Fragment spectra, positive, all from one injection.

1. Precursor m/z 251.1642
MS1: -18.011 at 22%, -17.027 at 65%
109.101 (6, C8H13+), 151.075 (40, C9H11O2+), 193.978 (5), 209.766 (12), 233.154 (16, C15H21O2+ (loss of H2O)), 251.164 (100, C15H23O3+ (precursor))
Call: The ion is C15H23O3+. Confidence 0.99. RT 12.2 min. CE 30.
Chance of each structure for C15H22O3 [M+H]+: 26% Heliannuol D, Cc1cc2c(cc1O)C(C)CCC(C(C)(C)O)O2 | 11% Heliannuol A, Cc1cc2c(cc1O)C(C)CCC(O)C(C)(C)O2 | 8% C=C(C)C(O)CCC(C)c1cc(O)c(C)cc1O | 55% something else

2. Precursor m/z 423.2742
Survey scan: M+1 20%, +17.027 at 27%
121.102 (11), 243.140 (15), 305.227 (21, C23H29+), 323.236 (41, C23H31O+), 333.221 (13, C24H29O+ (loss of H10O5)), 341.249 (29, C23H33O2+ (loss of CH6O4)), 351.232 (88, C24H31O2+ (loss of H8O4)), 369.243 (100, C24H33O3+ (loss of 3 H2O)), 387.253 (44, C24H35O4+ (loss of 2 H2O)), 405.265 (50, C24H37O5+ (loss of H2O))
Call: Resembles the [M+H]+ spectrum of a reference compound (CCC(CO)OC(=O)CCC(C)C1CCC2C3C(=O)CC4CC(O)CCC4(C)C3CC(=O)C12C, m/z 477.3211); the precursor differs by -C4H6. Ion C24H39O6+, neutral C24H38O6. The link is tentative. RT 12.2 min. CE 30.

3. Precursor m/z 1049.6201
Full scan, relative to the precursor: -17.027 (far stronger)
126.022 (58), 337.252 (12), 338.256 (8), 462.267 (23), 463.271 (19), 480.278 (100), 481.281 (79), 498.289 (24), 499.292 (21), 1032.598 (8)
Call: Unknown. RT 12.2 min. CE 30.

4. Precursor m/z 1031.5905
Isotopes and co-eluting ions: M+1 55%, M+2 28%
126.022 (27, C2H8NO3S+), 159.117 (3), 161.133 (3), 319.242 (4), 337.253 (10), 355.263 (6, C24H35O2+), 462.267 (34, C26H40NO4S+), 480.278 (100, C26H42NO5S+), 498.289 (15, C26H44NO6S+)
Call: The ion is C52H91N2O14S2+. Class: Steroids and steroid derivatives. Confidence 1.00. RT 12.2 min. CE 30.
Chance of each structure for C26H45NO7S [2M+H]+: 30% taurohyocholic acid, CC(CCC(=O)NCCS(=O)(=O)O)C1CCC2C3C(O)C(O)C4CC(O)CCC4(C)C3CCC12C | 70% something else

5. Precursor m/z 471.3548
86.097 (100, C5H12N+), 199.181 (38, C11H23N2O+), 208.167 (16), 227.176 (50, C12H23N2O2+), 245.160 (5, C10H21N4O3+), 245.186 (48, C12H25N2O3+), 295.237 (6), 340.261 (19, C18H34N3O3+), 345.176 (5), 346.180 (6)
Call: C24H47N4O5+; most likely C24H46N4O5 as [M+H]+. No structure assigned. Confidence 0.97. RT 12.2 min. CE 30.

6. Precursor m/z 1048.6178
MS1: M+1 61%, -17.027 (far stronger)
126.022 (37, C2H8NO3S+), 159.117 (3), 319.242 (5), 337.253 (13), 355.264 (7, C24H35O2+), 462.268 (27), 480.278 (100, C26H42NO5S+), 498.289 (25, C26H44NO6S+), 516.299 (7, C26H46NO7S+), 1031.591 (6, C52H91N2O14S2+ (loss of NH3))
Call: The ion is C52H94N3O14S2+. Another ion of the same compound would help confirm this. Confidence 0.98. RT 12.2 min. CE 30.

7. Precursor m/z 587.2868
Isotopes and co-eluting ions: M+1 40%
164.071 (2), 343.165 (100, C19H23N2O4+), 464.219 (7, C26H30N3O5+), 465.227 (6, C28H33O6+), 587.287 (53, C33H39N4O6+ (precursor))
Call: C33H39N4O6+; most likely C33H38N4O6 as [M+H]+. No structure assigned. Class: Tetrapyrroles and derivatives. Confidence 0.95. RT 12.2 min. CE 30.
Chance of each structure for C33H38N4O6 [M+H]+: 13% C=CC1=C(C)C(Cc2[nH]c(C=C3N=C(CC4NC(=O)C(C)=C4C=C)C(C)=C3CCC(=O)O)c(CCC(=O)O)c2C)NC1=O (in silico) | 87% something else

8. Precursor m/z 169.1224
55.055 (21, C4H7+), 67.054 (46, C5H7+), 81.070 (100, C6H9+ (loss of C4H8O2)), 83.086 (25, C6H11+ (loss of C4H6O2)), 93.070 (43, C7H9+ (loss of C3H8O2)), 105.070 (24, C8H9+ (loss of C2H8O2)), 107.086 (22, C8H11+ (loss of C2H6O2)), 123.117 (66, C9H15+ (loss of CH2O2)), 133.101 (23, C10H13+ (loss of 2 H2O)), 151.112 (22, C10H15O+ (loss of H2O))
Call: The ion is C10H17O2+. Confidence 1.00. RT 12.1 min. CE 30.

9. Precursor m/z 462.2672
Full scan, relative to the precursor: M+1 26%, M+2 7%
126.022 (34, C2H8NO3S+), 147.117 (8, C11H15+), 159.117 (13, C12H15+), 161.133 (14, C12H17+), 199.148 (9, C15H19+), 208.064 (10, C7H14NO4S+), 213.164 (7, C16H21+), 319.242 (16, C24H31+), 337.253 (34, C24H33O+), 462.267 (100, C26H40NO4S+ (precursor))
Call: Level 3: related to the [M+H-2H2O]+ ion of taurohyocholic acid, CC(CCC(=O)NCCS(=O)(=O)O)C1CCC2C3C(O)C(O)C4CC(O)CCC4(C)C3CCC12C, with -H2O (-18.0106 Da). That gives C26H40NO4S+. The formula is firmer than the structure. May be an in-source fragment of scan 3. RT 12.1 min. CE 30.

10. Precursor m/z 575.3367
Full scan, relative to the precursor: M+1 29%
86.097 (18, C5H12N+), 126.022 (65, C2H8NO3S+), 187.144 (16, C9H19N2O2+), 208.184 (22), 208.209 (18), 263.140 (18, C14H19N2O3+), 337.254 (18), 355.264 (19), 462.269 (45), 480.278 (100, C26H42NO5S+ (loss of C2H9NO3))
Call: C28H51N2O8S+; most likely C28H47NO8S as [M+NH4]+. No structure assigned. Class: Steroids and steroid derivatives. Confidence 0.93. RT 12.2 min. CE 30.

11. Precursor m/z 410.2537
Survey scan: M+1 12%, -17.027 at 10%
60.081 (8, C3H10N+), 85.029 (43, C4H5O2+), 123.044 (14, C7H7O2+), 163.076 (4, C10H11O2+), 208.184 (8), 221.154 (3, C14H21O2+), 249.149 (12, C15H21O3+), 275.201 (2, C18H27O2+), 351.180 (6, C19H27O6+ (loss of C3H9N)), 410.255 (100, C22H36NO6+ (precursor))
Call: Lipid: CAR 15:4;O2 (C22H35NO6, [M+H]+). RT 12.2 min. CE 30.

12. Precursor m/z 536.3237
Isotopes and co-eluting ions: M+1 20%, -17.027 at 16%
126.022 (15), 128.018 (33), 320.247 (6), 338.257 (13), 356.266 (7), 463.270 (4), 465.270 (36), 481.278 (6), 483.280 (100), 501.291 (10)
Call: Not annotated. RT 12.1 min. CE 30.

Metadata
Acquired on: Thermo Q Exactive Orbitrap
Study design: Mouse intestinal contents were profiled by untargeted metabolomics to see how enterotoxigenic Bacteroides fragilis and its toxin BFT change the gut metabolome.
Run type: pooled QC
Sample: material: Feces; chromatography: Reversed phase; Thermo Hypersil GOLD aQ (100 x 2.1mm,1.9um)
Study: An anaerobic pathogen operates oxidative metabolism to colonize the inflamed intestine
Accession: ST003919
